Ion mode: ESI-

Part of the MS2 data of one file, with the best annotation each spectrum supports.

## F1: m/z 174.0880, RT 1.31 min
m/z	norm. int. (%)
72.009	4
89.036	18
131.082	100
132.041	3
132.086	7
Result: C6H12N3O3-; most likely C6H13N3O3 as [M-H]-. No structure assigned. (p = 1.00).
Ranked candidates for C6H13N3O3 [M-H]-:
  Citrulline, NC(=O)NCCCC(N)C(=O)O (0.17)
  something else (0.83)
Peak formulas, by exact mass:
  72.009 C2H2NO2- (loss of C4H10N2O)
  89.036 C2H5N2O2- (loss of C4H7NO)
  131.082 C5H11N2O2- (loss of HNCO)

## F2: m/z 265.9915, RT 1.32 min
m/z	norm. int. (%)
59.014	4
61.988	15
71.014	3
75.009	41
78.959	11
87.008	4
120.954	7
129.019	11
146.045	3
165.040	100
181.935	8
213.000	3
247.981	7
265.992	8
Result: No annotation.

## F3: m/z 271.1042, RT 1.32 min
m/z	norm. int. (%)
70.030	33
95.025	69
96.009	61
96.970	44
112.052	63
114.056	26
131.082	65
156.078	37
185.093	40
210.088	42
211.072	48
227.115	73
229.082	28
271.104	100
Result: Ion formula C10H15N4O5-; adduct and structure open. (p = 0.96).
Peak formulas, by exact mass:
  70.030 C3H4NO-
  95.025 C4H3N2O- (loss of C6H12N2O4)
  96.009 C4H2NO2- (loss of C6H13N3O3)
  112.052 C4H6N3O- (loss of C6H9NO4)
  114.056 C5H8NO2- (loss of C5H7N3O3)
  131.082 C5H11N2O2- (loss of C5H4N2O3)
  156.078 C6H10N3O2- (loss of C4H5NO3)
  185.093 C8H13N2O3- (loss of C2H2N2O2)
  210.088 C9H12N3O3- (loss of CH3NO2)
  211.072 C9H11N2O4- (loss of CH4N2O)
  227.115 C9H15N4O3- (loss of CO2)
  229.082 C9H13N2O5- (loss of CH2N2)
  271.104 precursor

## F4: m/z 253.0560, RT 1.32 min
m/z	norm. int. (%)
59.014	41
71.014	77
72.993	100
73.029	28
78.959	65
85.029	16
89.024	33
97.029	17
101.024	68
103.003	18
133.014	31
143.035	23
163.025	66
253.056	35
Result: C8H13O9-; most likely C8H14O9 as [M-H]-. No structure assigned. (p = 0.98).
Ranked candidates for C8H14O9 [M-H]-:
  O=CC(O)C(O)C(O)C(O)C(O)C(O)C(=O)O (in silico) (0.12)
  O=C(O)C(O)C(O)C1OC(O)C(O)C(O)C1O (0.06)
  something else (0.82)
Peak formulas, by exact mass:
  59.014 C2H3O2- (loss of C6H10O7)
  71.014 C3H3O2- (loss of C5H10O7)
  72.993 C2HO3- (loss of C6H12O6)
  73.029 C3H5O2- (loss of C5H8O7)
  85.029 C4H5O2- (loss of C4H8O7)
  89.024 C3H5O3- (loss of C5H8O6)
  97.029 C5H5O2- (loss of C3H8O7)
  101.024 C4H5O3- (loss of C4H8O6)
  103.003 C3H3O4- (loss of C5H10O5)
  133.014 C4H5O5- (loss of C4H8O4)
  143.035 C6H7O4- (loss of C2H6O5)
  163.025 C5H7O6- (loss of C3H6O3)
  253.056 precursor

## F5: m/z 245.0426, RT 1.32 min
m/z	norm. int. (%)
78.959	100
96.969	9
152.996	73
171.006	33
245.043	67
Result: Ion formula C6H14O8P-; adduct and structure open. (p = 1.00).
Peak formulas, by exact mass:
  78.959 O3P- (loss of C6H14O5)
  96.969 H2O4P- (loss of C6H12O4)
  152.996 C3H6O5P- (loss of C3H8O3)
  171.006 C3H8O6P- (loss of C3H6O2)
  245.043 precursor
